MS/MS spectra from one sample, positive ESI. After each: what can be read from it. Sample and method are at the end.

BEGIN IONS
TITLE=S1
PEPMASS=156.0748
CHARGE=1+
101.004 4
103.020 9
103.036 6
110.070 100 C5H8N3+ histidine immonium
111.054 8 C5H7N2O+ (CH3NO lost)
111.074 9
115.021 3
116.999 10
131.014 3
141.035 4
156.074 19 C6H10N3O2+ (precursor)
END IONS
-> histidine, NC(Cc1c[nH]cn1)C(=O)O; C6H9N3O2, [M+H]+. No standard was run. Class: Carboxylic acids and derivatives. RT = 8.4 min Collision energy 10.
Chance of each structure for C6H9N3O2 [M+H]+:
  histidine, NC(Cc1c[nH]cn1)C(=O)O: 0.92
  not listed: 0.08

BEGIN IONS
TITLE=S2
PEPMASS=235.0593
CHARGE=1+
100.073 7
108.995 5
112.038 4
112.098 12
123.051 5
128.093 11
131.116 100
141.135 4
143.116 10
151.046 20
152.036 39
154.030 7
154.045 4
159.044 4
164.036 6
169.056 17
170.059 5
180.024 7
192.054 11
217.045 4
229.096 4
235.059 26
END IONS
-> Not annotated. RT = 8.4 min Collision energy 16.

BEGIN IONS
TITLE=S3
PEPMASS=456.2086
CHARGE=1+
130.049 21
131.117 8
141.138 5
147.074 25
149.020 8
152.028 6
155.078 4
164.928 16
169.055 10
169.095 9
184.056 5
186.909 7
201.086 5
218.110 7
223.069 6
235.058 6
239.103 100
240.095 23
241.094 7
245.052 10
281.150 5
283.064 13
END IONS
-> No annotation. RT = 8.4 min Collision energy 34.

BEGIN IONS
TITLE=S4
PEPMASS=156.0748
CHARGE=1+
103.019 10
103.037 4
110.070 100 C5H8N3+ histidine immonium
111.054 7 C5H7N2O+ (CH3NO lost)
111.071 5
116.999 14
129.035 6
131.013 9
141.035 6
156.075 25 C6H10N3O2+ (precursor)
END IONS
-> histidine, NC(Cc1c[nH]cn1)C(=O)O; C6H9N3O2, [M+H]+. No standard was run. Class: Carboxylic acids and derivatives. RT = 8.5 min Collision energy 10.
Chance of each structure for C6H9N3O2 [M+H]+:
  histidine, NC(Cc1c[nH]cn1)C(=O)O: 0.92
  not listed: 0.08

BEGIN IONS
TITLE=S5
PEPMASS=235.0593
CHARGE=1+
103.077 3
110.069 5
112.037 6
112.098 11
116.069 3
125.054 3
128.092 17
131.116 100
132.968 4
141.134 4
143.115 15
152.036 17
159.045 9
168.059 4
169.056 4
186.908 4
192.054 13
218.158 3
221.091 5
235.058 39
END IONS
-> Not annotated. RT = 8.6 min Collision energy 16.

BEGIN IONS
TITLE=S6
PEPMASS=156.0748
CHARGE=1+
103.020 10
103.037 4
110.070 100 C5H8N3+ histidine immonium
111.073 4
113.005 5
115.019 5
116.998 20
129.035 6
131.014 6
131.049 3
141.034 8
156.075 25 C6H10N3O2+ (precursor)
END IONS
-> histidine, NC(Cc1c[nH]cn1)C(=O)O; C6H9N3O2, [M+H]+. No standard was run. Class: Carboxylic acids and derivatives. RT = 8.7 min Collision energy 10.
Chance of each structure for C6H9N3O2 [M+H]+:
  histidine, NC(Cc1c[nH]cn1)C(=O)O: 0.93
  not listed: 0.07

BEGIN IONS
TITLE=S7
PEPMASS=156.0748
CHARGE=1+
101.003 4
103.020 11
110.070 100 C5H8N3+ histidine immonium
111.041 3
111.073 4
113.003 3
115.019 4
116.998 31
123.055 3
129.035 5
131.015 10
141.035 7
154.095 9
156.075 21 C6H10N3O2+ (precursor)
END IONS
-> histidine, NC(Cc1c[nH]cn1)C(=O)O; C6H9N3O2, [M+H]+. No standard was run. Class: Carboxylic acids and derivatives. RT = 8.9 min Collision energy 10.
Chance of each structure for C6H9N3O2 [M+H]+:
  histidine, NC(Cc1c[nH]cn1)C(=O)O: 0.92
  not listed: 0.08

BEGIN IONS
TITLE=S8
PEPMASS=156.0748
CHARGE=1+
101.004 4
103.021 7
110.070 100 C5H8N3+ histidine immonium
111.073 8
115.020 7
116.999 31
120.078 4
129.035 7
131.015 4
141.034 5
154.097 4
156.074 19 C6H10N3O2+ (precursor)
END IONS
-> histidine, NC(Cc1c[nH]cn1)C(=O)O; C6H9N3O2, [M+H]+. No standard was run. Class: Carboxylic acids and derivatives. RT = 9.1 min Collision energy 10.
Chance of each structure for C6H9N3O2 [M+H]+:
  histidine, NC(Cc1c[nH]cn1)C(=O)O: 0.92
  not listed: 0.08

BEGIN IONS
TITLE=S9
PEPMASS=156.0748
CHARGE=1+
101.003 5
103.019 28
103.036 6
107.059 6
109.075 3
110.070 100 C5H8N3+ histidine immonium
111.053 5
111.074 5
113.003 9
115.018 8
116.999 41
117.999 5
119.014 4
120.994 3
123.054 3
129.034 9
131.013 10
141.035 14
156.074 28 C6H10N3O2+ (precursor)
END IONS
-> histidine, NC(Cc1c[nH]cn1)C(=O)O; C6H9N3O2, [M+H]+. No standard was run. Class: Carboxylic acids and derivatives. RT = 9.3 min Collision energy 10.
Chance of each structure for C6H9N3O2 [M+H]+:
  histidine, NC(Cc1c[nH]cn1)C(=O)O: 0.91
  not listed: 0.09

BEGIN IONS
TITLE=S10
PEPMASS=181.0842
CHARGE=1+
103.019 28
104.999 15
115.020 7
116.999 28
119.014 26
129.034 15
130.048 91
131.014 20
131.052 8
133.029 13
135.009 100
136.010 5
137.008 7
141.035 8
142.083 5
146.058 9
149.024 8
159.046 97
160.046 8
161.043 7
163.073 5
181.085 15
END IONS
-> Not annotated. RT = 9.5 min Collision energy 12.

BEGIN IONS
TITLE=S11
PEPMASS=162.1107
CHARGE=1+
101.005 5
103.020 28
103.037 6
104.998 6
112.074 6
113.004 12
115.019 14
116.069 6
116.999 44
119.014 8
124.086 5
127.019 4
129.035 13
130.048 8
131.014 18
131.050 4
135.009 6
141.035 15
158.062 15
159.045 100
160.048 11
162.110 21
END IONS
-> No annotation. RT = 10.3 min Collision energy 10.5.

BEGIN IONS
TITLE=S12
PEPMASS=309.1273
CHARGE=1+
100.075 4 C5H10NO+
101.069 10 C4H9N2O+
109.027 9 C6H5O2+
111.042 3
126.054 27 C6H8NO2+
130.049 100 C5H8NO3+
131.051 5
135.010 3
136.929 5
143.081 3
147.075 27 C5H11N2O3+
148.077 3
162.051 3
169.095 3
171.108 3
172.057 7
192.062 3
208.057 13
210.074 4
228.082 3
END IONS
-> Ion C11H21N2O8+, likely [M+H]+ of C11H20N2O8; structure open. Class: Carboxylic acids and derivatives. RT = 12.5 min Collision energy 22.
Chance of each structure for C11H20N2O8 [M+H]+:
  NC(=O)CCC(NC1OC(CO)C(O)C(O)C1O)C(=O)O: 0.18
  NC(=O)CCC(NC(C=O)C(O)C(O)C(O)CO)C(=O)O (in silico): 0.03
  not listed: 0.79

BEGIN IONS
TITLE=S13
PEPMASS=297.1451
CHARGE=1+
100.075 10 C5H10NO+
101.070 17 C4H9N2O+
111.092 8
113.069 7
113.106 6 C6H13N2+
115.085 9 C5H11N2O+
126.054 33 C6H8NO2+
127.085 10 C6H11N2O+
130.049 100 C5H8NO3+
134.057 6
136.929 14
147.075 30 C5H11N2O3+
172.059 7
176.072 21 C7H14NO2S+
202.089 13 C9H16NO2S+ (C2H9NO3 lost)
208.059 8
212.094 7 C7H18NO4S+ (C4H7NO lost)
238.107 12
265.120 9 C10H21N2O4S+ (CH4O lost)
280.118 14 C11H22NO5S+ (NH3 lost)
291.132 8
297.145 6 C11H25N2O5S+ (precursor)
END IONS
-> Best formula C11H24N2O5S as [M+H]+; not identified further. RT = 12.7 min Collision energy 21.

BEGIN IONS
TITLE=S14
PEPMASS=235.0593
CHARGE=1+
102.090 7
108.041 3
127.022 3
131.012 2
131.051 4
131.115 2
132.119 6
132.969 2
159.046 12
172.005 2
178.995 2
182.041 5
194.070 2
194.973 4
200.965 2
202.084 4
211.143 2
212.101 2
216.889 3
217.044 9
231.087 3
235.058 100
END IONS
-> No confident match or formula. RT = 13.8 min Collision energy 16.

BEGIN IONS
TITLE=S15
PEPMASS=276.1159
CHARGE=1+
101.070 11 C4H9N2O+
102.053 10
125.104 3
130.048 100 C5H8NO3+
131.052 6
135.009 8
143.116 5
145.096 6 C6H13N2O2+
146.079 3
147.074 23 C5H11N2O3+
159.045 6
160.044 4
168.063 10
176.072 8
202.086 6
204.064 4
212.093 5
229.097 6
247.108 10
257.091 4
265.118 8
266.103 12
END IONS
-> Ion formula C10H18N3O6+; adduct and structure open. Class: Carboxylic acids and derivatives. RT = 14.7 min Collision energy 20.

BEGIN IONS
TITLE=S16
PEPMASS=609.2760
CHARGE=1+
113.107 5
126.077 8
127.085 6
129.101 6
141.099 8
143.078 10
155.079 10
157.095 7
159.067 6
174.089 61 C11H12NO+
175.093 8
192.100 9 C11H14NO2+
195.063 100 C10H11O4+
196.066 16
198.120 10
214.117 6
236.127 6 C13H18NO3+
238.112 9
266.104 10
362.806 6
365.183 8 C22H25N2O3+
397.208 5 C23H29N2O4+
END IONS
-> Tentative: Reserpine (C33H40N2O9, [M+H]+), c1(C(=O)OC2CC3CN4CCc5c([nH]c6cc(OC)ccc56)C4CC3C(C(=O)OC)C2OC)cc(OC)c(OC)c(OC)c1, or a close isomer. RT = 16.3 min Collision energy 46.

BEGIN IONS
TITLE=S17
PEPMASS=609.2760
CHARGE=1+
141.100 4
143.080 13
155.080 6
159.066 4
161.081 4
164.927 6
174.089 65 C11H12NO+
175.091 9
186.086 4
192.101 6 C11H14NO2+
195.063 100 C10H11O4+
196.066 12
200.105 4 C13H14NO+
214.115 4
224.125 6 C12H18NO3+
236.126 12 C13H18NO3+
266.102 4
336.156 5 C21H22NO3+
365.183 7 C22H25N2O3+
395.193 3 C23H27N2O4+
397.211 6 C23H29N2O4+
448.190 7
END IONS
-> [M+H]+ of C33H40N2O9. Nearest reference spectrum Reserpine, COC(=O)C1C2CC3c4[nH]c5cc(OC)ccc5c4CCN3CC2CC(OC(=O)c2cc(OC)c(OC)c(OC)c2)C1OC; the fit is partial, so an isomer is as likely. RT = 16.4 min Collision energy 46.

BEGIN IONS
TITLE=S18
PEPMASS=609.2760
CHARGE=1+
108.080 4
110.059 4
129.097 4
141.101 4
143.079 4
152.044 4
160.071 5
164.927 5
167.068 6
174.089 73 C11H12NO+
175.094 17
176.101 4
186.087 5
192.099 6 C11H14NO2+
195.063 100 C10H11O4+
196.066 11
224.126 4 C12H18NO3+
236.126 11 C13H18NO3+
238.118 8
365.184 6 C22H25N2O3+
395.193 13
397.209 6 C23H29N2O4+
END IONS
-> Tentative: Reserpine (C33H40N2O9, [M+H]+), COC(=O)C1C2CC3c4[nH]c5cc(OC)ccc5c4CCN3CC2CC(OC(=O)c2cc(OC)c(OC)c(OC)c2)C1OC, or a close isomer. Belongs to Alkaloids and derivatives / Yohimbine alkaloids. RT = 16.5 min Collision energy 46.

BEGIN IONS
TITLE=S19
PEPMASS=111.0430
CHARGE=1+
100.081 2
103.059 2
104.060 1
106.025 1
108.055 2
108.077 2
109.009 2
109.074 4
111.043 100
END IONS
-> Unknown. RT = 16.6 min Collision energy 6.

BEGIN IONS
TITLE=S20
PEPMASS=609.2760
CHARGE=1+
115.085 3
133.085 11
143.080 4
148.073 6
160.074 3 C10H10NO+
164.927 6
174.089 81 C11H12NO+
175.092 8
188.106 4 C12H14NO+
192.100 9 C11H14NO2+
195.063 100 C10H11O4+
196.065 11
200.104 4
204.098 3
224.126 3 C12H18NO3+
236.123 9
336.158 4 C21H22NO3+
365.181 8
395.194 3 C23H27N2O4+
397.208 6 C23H29N2O4+
448.193 4 C23H30NO8+
601.458 4
END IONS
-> Tentative: Reserpine (C33H40N2O9, [M+H]+), COC(=O)C1C2CC3c4[nH]c5cc(OC)ccc5c4CCN3CC2CC(OC(=O)c2cc(OC)c(OC)c(OC)c2)C1OC, or a close isomer. (Alkaloids and derivatives / Yohimbine alkaloids). RT = 16.7 min Collision energy 46.

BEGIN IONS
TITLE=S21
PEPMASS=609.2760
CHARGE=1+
115.085 4
127.084 4
135.008 4
141.100 4
143.079 4
144.078 3
148.070 4
155.082 4
160.071 5
162.090 5
164.928 15
174.090 69 C11H12NO+
175.093 12
195.063 100 C10H11O4+
196.065 8
236.125 7 C13H18NO3+
266.873 4
288.859 4
336.153 5
365.183 13 C22H25N2O3+
397.210 10 C23H29N2O4+
448.195 6
END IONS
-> C33H40N2O9, [M+H]+: Reserpine or an isomer (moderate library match). COC(=O)C1C2CC3c4[nH]c5cc(OC)ccc5c4CCN3CC2CC(OC(=O)c2cc(OC)c(OC)c(OC)c2)C1OC. RT = 16.8 min Collision energy 46.

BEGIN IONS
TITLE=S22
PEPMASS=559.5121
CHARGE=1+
100.075 13 C5H10NO+
109.099 17
113.105 15
114.089 16 C6H12NO+
116.105 11 C6H14NO+
127.085 16 C6H11N2O+
135.009 14
143.080 31 C6H11N2O2+
155.079 29 C5H12N2NaO2+
157.094 14 C5H14N2NaO2+
164.928 36
202.088 10
238.106 13
266.103 50
281.291 15
282.277 100 C18H36NO+
283.280 32
288.859 26
309.323 13 C20H41N2+
310.308 87 C20H40NO+
311.310 22
559.513 43 C34H68N2NaO2+ (precursor)
END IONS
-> Ion C34H68N2NaO2+, likely [M+Na]+ of C34H68N2O2; structure open. Another ion of the same compound would help confirm this. RT = 16.9 min Collision energy 42.3.

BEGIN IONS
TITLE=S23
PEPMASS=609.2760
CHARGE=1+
111.041 4
158.060 5
160.075 5 C10H10NO+
162.090 7 C10H12NO+
164.927 22
174.089 85 C11H12NO+
175.091 7
186.910 6
192.100 13 C11H14NO2+
195.063 100 C10H11O4+
196.067 10
200.103 6
227.114 5
236.127 16 C13H18NO3+
238.109 4
288.858 10
295.086 6
304.129 4 C20H18NO2+
310.307 19
311.312 6
365.180 8
397.205 6
END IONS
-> Formula C33H40N2O9, ion [M+H]+. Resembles Reserpine (COC(=O)C1C2CC3c4[nH]c5cc(OC)ccc5c4CCN3CC2CC(OC(=O)c2cc(OC)c(OC)c(OC)c2)C1OC) but not peak for peak; possibly an isomer. Belongs to Alkaloids and derivatives > Yohimbine alkaloids. RT = 17.0 min Collision energy 46.

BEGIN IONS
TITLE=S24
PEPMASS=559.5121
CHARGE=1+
114.089 3
135.009 4
141.100 4 C7H13N2O+
143.080 9 C6H11N2O2+
164.928 12
186.910 5
266.102 11
281.291 12
282.276 100 C18H36NO+
283.281 23
284.283 4
288.857 7
309.323 9 C20H41N2+
310.307 89 C20H40NO+
311.311 20
312.315 4
559.513 11 C34H68N2NaO2+ (precursor)
END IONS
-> Ion C34H68N2NaO2+, likely [M+Na]+ of C34H68N2O2; structure open. Another ion of the same compound would help confirm this. RT = 17.0 min Collision energy 42.3.

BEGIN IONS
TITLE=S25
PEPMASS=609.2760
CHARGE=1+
113.107 4
120.080 4
155.078 6
160.075 5 C10H10NO+
164.928 16
167.067 4
174.089 67 C11H12NO+
175.093 6
192.097 7
193.102 4
195.062 100 C10H11O4+
196.065 11
224.126 5 C12H18NO3+
236.124 7
288.858 9
309.326 6
310.307 42
311.309 7
312.324 4
336.158 6 C21H22NO3+
365.184 6 C22H25N2O3+
397.207 4 C23H29N2O4+
END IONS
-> Formula C33H40N2O9, ion [M+H]+. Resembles Reserpine (COC(=O)C1C2CC3c4[nH]c5cc(OC)ccc5c4CCN3CC2CC(OC(=O)c2cc(OC)c(OC)c(OC)c2)C1OC) but not peak for peak; possibly an isomer. RT = 17.1 min Collision energy 46.

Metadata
Species: Homo sapiens
MS platform: Agilent 6550 QTOF
Clinical group: unexplained infertility
Material: follicular fluid
Method: HILIC positive mode
Sample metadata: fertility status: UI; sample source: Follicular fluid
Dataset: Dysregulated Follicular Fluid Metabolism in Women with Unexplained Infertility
